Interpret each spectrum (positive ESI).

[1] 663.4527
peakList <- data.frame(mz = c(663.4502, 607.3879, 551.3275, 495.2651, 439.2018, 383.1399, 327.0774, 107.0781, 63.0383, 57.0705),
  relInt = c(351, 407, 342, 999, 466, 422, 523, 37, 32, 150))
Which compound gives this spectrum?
Unknown. Eluted at 18.1 min.

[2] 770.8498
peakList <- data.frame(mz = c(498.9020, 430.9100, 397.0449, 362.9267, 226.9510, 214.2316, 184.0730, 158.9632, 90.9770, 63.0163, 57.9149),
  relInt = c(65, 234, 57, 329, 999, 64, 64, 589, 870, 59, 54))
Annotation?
Unassigned. Eluted at 18.3 min.

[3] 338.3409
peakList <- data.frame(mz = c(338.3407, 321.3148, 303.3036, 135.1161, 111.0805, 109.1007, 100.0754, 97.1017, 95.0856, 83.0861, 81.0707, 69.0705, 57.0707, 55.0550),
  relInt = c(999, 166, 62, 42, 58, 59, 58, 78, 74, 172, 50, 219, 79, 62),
  annotation = c("C22H44NO+ precursor", "C22H41O+ (loss of NH3)", "C22H39+ (loss of H2O + NH3)", "C10H15+", "C7H11O+", "C8H13+", "C5H10NO+", "C7H13+", "C7H11+", "C6H11+", "C6H9+", "C5H9+", "C4H9+", "C4H7+"))
Best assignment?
The ion is C22H44NO+. Eluted at 18.5 min.

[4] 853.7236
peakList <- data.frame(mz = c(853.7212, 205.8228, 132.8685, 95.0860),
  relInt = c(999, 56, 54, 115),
  annotation = c("C53H98NaO6+ precursor", NA, NA, "C7H11+"))
What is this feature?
Tentative composition C53H98NaO6+. Eluted at 19.0 min.

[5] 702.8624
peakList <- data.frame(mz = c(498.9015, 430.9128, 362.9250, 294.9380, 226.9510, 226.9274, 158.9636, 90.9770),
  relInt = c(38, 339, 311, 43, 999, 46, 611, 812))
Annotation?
No confident match or formula. Eluted at 19.1 min.

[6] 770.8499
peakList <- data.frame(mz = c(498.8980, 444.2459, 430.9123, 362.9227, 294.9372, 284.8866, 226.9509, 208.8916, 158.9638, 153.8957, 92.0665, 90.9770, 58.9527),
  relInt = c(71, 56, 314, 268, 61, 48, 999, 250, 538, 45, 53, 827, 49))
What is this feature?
No confident match or formula. Eluted at 19.2 min.

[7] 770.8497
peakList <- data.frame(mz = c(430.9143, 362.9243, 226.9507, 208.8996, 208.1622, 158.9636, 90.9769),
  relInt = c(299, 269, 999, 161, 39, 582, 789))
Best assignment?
Unknown. Eluted at 19.4 min.

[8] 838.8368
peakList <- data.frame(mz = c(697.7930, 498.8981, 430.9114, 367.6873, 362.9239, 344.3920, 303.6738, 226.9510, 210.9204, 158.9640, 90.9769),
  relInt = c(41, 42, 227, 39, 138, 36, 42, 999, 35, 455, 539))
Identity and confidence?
Unknown. Eluted at 19.7 min.

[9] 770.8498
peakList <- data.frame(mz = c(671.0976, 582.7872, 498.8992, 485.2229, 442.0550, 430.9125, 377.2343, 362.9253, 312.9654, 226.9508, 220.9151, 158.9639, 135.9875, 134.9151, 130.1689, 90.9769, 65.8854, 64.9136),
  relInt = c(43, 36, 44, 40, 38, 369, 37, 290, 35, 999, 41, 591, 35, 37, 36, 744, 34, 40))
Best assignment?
Unassigned. Eluted at 20.1 min.

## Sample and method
Source: Homo sapiens
Instrument: Q-Exactive HF
Sample metadata: time: after training; treatment: after mindfulness training
Dataset: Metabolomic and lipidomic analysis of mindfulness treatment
